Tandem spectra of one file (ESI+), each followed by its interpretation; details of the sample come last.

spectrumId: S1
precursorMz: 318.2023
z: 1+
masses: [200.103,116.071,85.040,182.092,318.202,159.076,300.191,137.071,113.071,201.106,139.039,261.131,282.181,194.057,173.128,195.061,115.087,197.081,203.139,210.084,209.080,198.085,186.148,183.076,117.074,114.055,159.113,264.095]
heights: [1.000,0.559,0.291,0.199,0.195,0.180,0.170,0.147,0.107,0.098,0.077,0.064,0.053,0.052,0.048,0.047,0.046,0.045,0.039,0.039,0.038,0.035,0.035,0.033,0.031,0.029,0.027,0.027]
ann: ["C8H14N3O3+","C5H10NO2+","C3H5N2O+",null,"C14H28N3O5+ (precursor)","C6H11N2O3+","C14H26N3O4+ (loss of H2O)","C7H9N2O+","C5H9N2O+",null,"C7H7O3+",null,"C14H24N3O3+ (loss of 2 H2O)",null,"C8H17N2O2+",null,"C5H11N2O+",null,null,null,null,null,null,null,null,null,null,null]
ID: Ion formula probably C14H28N3O5+. (p = 0.61). Eluted at 1.7 min.

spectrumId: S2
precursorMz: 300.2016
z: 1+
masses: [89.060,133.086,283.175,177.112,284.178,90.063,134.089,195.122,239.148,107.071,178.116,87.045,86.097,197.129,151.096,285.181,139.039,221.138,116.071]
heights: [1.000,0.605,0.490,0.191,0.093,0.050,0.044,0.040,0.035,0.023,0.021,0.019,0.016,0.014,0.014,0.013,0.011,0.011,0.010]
ann: ["C4H9O2+ (piece *CCOCCO)","C6H13O3+ (piece *CCOCCOCCO)","C12H27O7+ (loss of NH3)",null,null,null,null,null,null,null,null,null,null,null,null,null,null,null,null]
ID: [M+NH4]+ of C12H26O7: Hexaethylene glycol, OCCOCCOCCOCCOCCOCCO. Class: Organooxygen compounds. (p = 0.94). Eluted at 1.6 min.
Possible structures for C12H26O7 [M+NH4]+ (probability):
- Hexaethylene glycol, OCCOCCOCCOCCOCCOCCO 94%
- something else 6%

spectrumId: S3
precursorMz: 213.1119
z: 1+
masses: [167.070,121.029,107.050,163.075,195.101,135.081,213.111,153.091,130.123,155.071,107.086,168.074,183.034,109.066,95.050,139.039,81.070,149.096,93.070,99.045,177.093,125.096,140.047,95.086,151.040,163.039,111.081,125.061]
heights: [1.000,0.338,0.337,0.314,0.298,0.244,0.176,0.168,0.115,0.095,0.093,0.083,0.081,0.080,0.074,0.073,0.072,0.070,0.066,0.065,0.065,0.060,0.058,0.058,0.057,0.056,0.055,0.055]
ann: ["C9H11O3+ (loss of C2H6O)",null,"C7H7O+","C10H11O2+ (loss of CH6O2)","C11H15O3+ (loss of H2O)","C9H11O+ (loss of C2H6O3)","C11H17O4+ (precursor)","C9H13O2+ (loss of C2H4O2)",null,"C8H11O3+ (loss of C3H6O)","C8H11+",null,null,null,"C6H7O+","C7H7O3+ (loss of C4H10O)","C6H9+","C10H13O+ (loss of CH2O2 + H2O)","C7H9+","C5H7O2+",null,"C8H13O+ (loss of C3H4O3)",null,"C7H11+","C8H7O3+ (loss of C3H10O)",null,"C7H11O+",null]
ID: Ion formula probably C11H17O4+. (p = 0.56). Eluted at 1.7 min.

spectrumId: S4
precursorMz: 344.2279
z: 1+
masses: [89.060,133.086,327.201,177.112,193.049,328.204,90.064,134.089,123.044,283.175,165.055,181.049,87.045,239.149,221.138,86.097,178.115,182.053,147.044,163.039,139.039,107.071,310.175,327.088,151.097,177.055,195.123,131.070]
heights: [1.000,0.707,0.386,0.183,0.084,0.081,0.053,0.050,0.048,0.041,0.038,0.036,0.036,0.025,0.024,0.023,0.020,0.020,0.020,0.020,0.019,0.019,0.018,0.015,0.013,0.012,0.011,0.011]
ann: ["C4H9O2+ (piece *CCOCCO)","C6H13O3+ (piece *CCOCCOCCO)","C14H31O8+ (loss of NH3)","C8H17O4+ (piece *CCOCCOCCOCCO)",null,null,null,null,"C7H7O2+","C12H27O7+ (piece *OCCOCCOCCOCCOCCOCCO)",null,null,null,null,null,null,null,null,null,null,null,null,null,null,null,null,null,null]
ID: [M+NH4]+ of C14H30O8: heptaethylene glycol, OCCOCCOCCOCCOCCOCCOCCO. (p = 0.95). Eluted at 1.6 min.
Possible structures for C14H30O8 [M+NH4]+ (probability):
- heptaethylene glycol, OCCOCCOCCOCCOCCOCCOCCO 95%
- something else 5%

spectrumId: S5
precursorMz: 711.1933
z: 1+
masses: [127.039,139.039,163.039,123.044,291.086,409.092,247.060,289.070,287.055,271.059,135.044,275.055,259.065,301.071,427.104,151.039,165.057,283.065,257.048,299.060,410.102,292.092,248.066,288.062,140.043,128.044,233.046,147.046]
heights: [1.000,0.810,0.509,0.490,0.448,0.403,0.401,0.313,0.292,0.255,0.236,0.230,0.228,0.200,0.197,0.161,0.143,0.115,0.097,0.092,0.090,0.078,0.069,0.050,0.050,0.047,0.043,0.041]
ann: ["C6H7O3+","C7H7O3+","C9H7O3+","C7H7O2+","C15H15O6+","C22H17O8+","C13H11O5+","C15H13O6+","C15H11O6+","C15H11O5+","C8H7O2+","C14H11O6+",null,"C16H13O6+","C22H19O9+","C8H7O3+",null,"C9H15O10+",null,"C9H15O11+",null,null,null,null,null,null,null,null]
ID: Ion C35H35O16+, likely [M+H]+ of C35H34O16; structure open. Class: Flavonoids. (p = 0.98). Eluted at 1.6 min.
Possible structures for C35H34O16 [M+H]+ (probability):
- Oc1cc(O)c2c(c1)OC(c1ccc(O)c(O)c1)C(OC1OCC(O)C(O)C1O)C2c1c(O)cc(O)c2c1OC(c1ccc(O)c(O)c1)C(O)C2 (in silico) 16%
- Oc1cc(O)c2c(c1)OC(c1ccc(O)c(O)c1)C(O)C2c1c(OC2OCC(O)C(O)C2O)cc(O)c2c1OC(c1ccc(O)c(O)c1)C(O)C2 6%
- something else 78%

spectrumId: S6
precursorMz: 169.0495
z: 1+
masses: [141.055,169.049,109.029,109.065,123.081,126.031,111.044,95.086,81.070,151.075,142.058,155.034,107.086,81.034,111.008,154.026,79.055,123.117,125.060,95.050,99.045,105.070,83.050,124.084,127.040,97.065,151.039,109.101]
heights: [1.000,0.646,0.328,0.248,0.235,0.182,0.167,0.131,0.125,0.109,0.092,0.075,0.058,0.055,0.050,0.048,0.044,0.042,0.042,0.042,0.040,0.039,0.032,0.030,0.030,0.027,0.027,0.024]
ann: ["C7H9O3+ (loss of CO)","C8H9O4+ (precursor)","C6H5O2+ (loss of C2H4O2)",null,null,"C6H6O3+•","C6H7O2+ (loss of C2H2O2)",null,"C6H9+ (loss of C2O4)",null,null,"C7H7O4+ (loss of CH2)",null,"C5H5O+ (loss of C3H4O3)","C5H3O3+ (loss of C3H6O)",null,"C6H7+ (loss of C2H2O4)",null,"C7H9O2+ (loss of CO2)","C6H7O+ (loss of C2H2O3)",null,null,null,null,null,null,null,null]
ID: The ion is C8H9O4+. (p = 1.00). Eluted at 1.6 min.

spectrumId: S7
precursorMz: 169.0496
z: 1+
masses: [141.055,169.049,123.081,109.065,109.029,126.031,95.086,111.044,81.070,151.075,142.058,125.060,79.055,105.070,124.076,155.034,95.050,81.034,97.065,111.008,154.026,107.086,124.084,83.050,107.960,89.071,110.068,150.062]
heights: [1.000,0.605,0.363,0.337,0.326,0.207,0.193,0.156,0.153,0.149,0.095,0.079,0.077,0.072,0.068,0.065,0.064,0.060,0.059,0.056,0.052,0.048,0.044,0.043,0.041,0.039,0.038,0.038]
ann: ["C7H9O3+ (loss of CO)","C8H9O4+ (precursor)",null,null,"C6H5O2+ (loss of C2H4O2)","C6H6O3+•",null,"C6H7O2+ (loss of C2H2O2)","C6H9+ (loss of C2O4)",null,null,"C7H9O2+ (loss of CO2)","C6H7+ (loss of C2H2O4)",null,null,"C7H7O4+ (loss of CH2)","C6H7O+ (loss of C2H2O3)","C5H5O+ (loss of C3H4O3)","C6H9O+ (loss of C2O3)","C5H3O3+ (loss of C3H6O)",null,null,null,"C5H7O+ (loss of C3H2O3)",null,null,null,null]
ID: Ion C8H9O4+, likely [M+H]+ of C8H8O4; structure open. (p = 0.96). Eluted at 1.5 min.
Possible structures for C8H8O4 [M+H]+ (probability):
- 2,6-Dimethoxyquinone, COC1=CC(=O)C=C(OC)C1=O 18%
- 2,5-Dimethoxy-1,4-benzoquinone, COC1=CC(=O)C(OC)=CC1=O 14%
- 4,5-dimethoxycyclohexa-3,5-diene-1,2-dione, COC1=CC(=O)C(=O)C=C1OC 5%
- 3,5-dimethoxycyclohexa-3,5-diene-1,2-dione, COC1=CC(=O)C(=O)C(OC)=C1 4%
- something else 59%

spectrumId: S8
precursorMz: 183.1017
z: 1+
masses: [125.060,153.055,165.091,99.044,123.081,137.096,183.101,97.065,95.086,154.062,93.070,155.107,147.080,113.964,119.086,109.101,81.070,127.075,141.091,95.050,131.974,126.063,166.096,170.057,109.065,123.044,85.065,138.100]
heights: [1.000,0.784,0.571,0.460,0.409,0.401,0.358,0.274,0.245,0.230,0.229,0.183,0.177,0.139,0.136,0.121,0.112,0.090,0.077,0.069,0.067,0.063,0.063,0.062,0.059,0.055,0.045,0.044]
ann: ["C7H9O2+ (loss of C3H6O)","C8H9O3+ (loss of C2H6)","C10H13O2+ (loss of H2O)","C5H7O2+ (loss of C5H8O)","C8H11O+ (loss of C2H4O2)","C9H13O+ (loss of CH2O2)","C10H15O3+ (precursor)","C6H9O+ (loss of C4H6O2)","C7H11+ (loss of C3H4O3)","C8H10O3+•","C7H9+ (loss of C3H6O3)","C9H15O2+ (loss of CO)","C10H11O+ (loss of 2 H2O)",null,"C9H11+ (loss of CH2O2 + H2O)","C8H13+ (loss of C2H2O3)","C6H9+","C7H11O2+ (loss of C3H4O)","C8H13O2+ (loss of C2H2O)","C6H7O+ (loss of C4H8O2)",null,null,null,null,"C7H9O+ (loss of C3H6O2)","C7H7O2+ (loss of C3H8O)","C5H9O+ (loss of C5H6O2)",null]
ID: The ion is C10H15O3+. (p = 1.00). Eluted at 1.5 min.

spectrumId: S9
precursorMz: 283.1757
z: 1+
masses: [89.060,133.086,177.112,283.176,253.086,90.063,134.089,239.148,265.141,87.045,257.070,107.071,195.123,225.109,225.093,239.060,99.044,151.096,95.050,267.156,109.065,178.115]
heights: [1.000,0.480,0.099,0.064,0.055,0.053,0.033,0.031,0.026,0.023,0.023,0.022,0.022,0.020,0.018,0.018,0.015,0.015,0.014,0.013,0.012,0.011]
ann: ["C4H9O2+ (piece *CCOCCO)","C6H13O3+ (piece *CCOCCOCCO)","C8H17O4+ (piece *CCOCCOCCOCCO)","C12H27O7+ (precursor)",null,null,null,"C10H23O6+ (loss of C2H4O)",null,"C4H7O2+",null,null,"C8H19O5+ (piece *OCCOCCOCCOCCO)",null,null,null,null,"C6H15O4+ (piece *OCCOCCOCCO)",null,null,null,null]
ID: Level 2: Hexaethylene glycol | C12H26O7 | [M+H]+ | O(CCO)CCOCCOCCOCCOCCO. Eluted at 1.6 min.

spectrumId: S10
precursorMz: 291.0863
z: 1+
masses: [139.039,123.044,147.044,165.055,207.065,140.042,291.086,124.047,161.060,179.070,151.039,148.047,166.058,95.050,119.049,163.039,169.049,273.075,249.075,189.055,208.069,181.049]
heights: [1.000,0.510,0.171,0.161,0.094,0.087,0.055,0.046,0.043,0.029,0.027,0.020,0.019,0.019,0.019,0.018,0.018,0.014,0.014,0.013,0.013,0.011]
ann: ["C7H7O3+","C7H7O2+","C9H7O2+","C9H9O3+","C11H11O4+ (loss of C4H4O2)",null,"C15H15O6+ (precursor)",null,"C10H9O2+","C10H11O3+","C8H7O3+",null,null,"C6H7O+","C8H7O+","C9H7O3+","C8H9O4+",null,null,"C11H9O3+",null,"C9H9O4+"]
ID: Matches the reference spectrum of epicatechin. Formula C15H14O6, ion [M+H]+, structure Oc1cc(O)c2c(c1)OC(c1ccc(O)c(O)c1)C(O)C2. Could also be 3`,4,4`,5,7-Pentahydroxyflavan (Oc1cc(O)c2c(c1)OC(c1ccc(O)c(O)c1)CC2O). Belongs to Phenylpropanoids and polyketides > Flavonoids. Possibly an in-source product of S5. Eluted at 1.7 min.

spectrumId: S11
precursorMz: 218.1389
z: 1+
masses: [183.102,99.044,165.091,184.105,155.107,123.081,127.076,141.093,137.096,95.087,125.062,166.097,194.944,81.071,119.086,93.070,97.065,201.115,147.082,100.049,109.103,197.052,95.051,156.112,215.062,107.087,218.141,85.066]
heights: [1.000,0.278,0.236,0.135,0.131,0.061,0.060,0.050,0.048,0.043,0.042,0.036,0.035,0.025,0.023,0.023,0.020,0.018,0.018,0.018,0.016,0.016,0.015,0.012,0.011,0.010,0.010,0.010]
ann: ["C10H15O3+ (loss of H2O + NH3)","C5H7O2+","C10H13O2+ (loss of 2 H2O + NH3)",null,"C9H15O2+ (loss of CH5NO2)","C8H11O+ (loss of C2H9NO3)","C7H11O2+ (loss of C3H9NO2)",null,"C9H13O+ (loss of CH7NO3)",null,null,null,null,null,null,null,null,null,null,null,null,null,null,null,null,null,"C10H20NO4+ (precursor)",null]
ID: Ion C10H20NO4+, likely [M+NH4]+ of C10H16O4; structure open. (p = 0.99). Eluted at 1.5 min.
Possible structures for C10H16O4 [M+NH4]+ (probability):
- 6,9-dioxo-decanoic acid, CC(=O)CCC(=O)CCCCC(=O)O 18%
- something else 82%

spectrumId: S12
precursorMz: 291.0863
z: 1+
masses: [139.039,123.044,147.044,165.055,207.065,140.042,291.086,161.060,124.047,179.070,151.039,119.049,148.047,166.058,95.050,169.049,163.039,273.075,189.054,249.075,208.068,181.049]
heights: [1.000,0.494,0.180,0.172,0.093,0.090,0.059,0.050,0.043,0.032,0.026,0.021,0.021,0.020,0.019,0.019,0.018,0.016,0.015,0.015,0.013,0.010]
ann: ["C7H7O3+","C7H7O2+","C9H7O2+","C9H9O3+","C11H11O4+ (loss of C4H4O2)",null,"C15H15O6+ (precursor)","C10H9O2+",null,"C10H11O3+","C8H7O3+","C8H7O+",null,null,"C6H7O+","C8H9O4+","C9H7O3+",null,"C11H9O3+",null,null,"C9H9O4+"]
ID: [M+H]+ of epicatechin (C15H14O6); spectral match. c1cc(C2Oc3cc(O)cc(O)c3CC2O)cc(O)c1O Could also be 3`,4,4`,5,7-Pentahydroxyflavan (Oc1cc(O)c2c(c1)OC(c1ccc(O)c(O)c1)CC2O). Eluted at 1.6 min.

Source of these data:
Organism or sample type: Homo sapiens
Mass spectrometer: Q Exactive
Study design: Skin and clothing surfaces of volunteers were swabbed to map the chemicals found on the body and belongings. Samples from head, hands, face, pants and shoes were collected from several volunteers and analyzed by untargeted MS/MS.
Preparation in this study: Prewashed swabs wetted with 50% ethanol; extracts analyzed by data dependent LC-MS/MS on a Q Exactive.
Material: skin and surface swab
Extract: 50% ethanol swab
Project: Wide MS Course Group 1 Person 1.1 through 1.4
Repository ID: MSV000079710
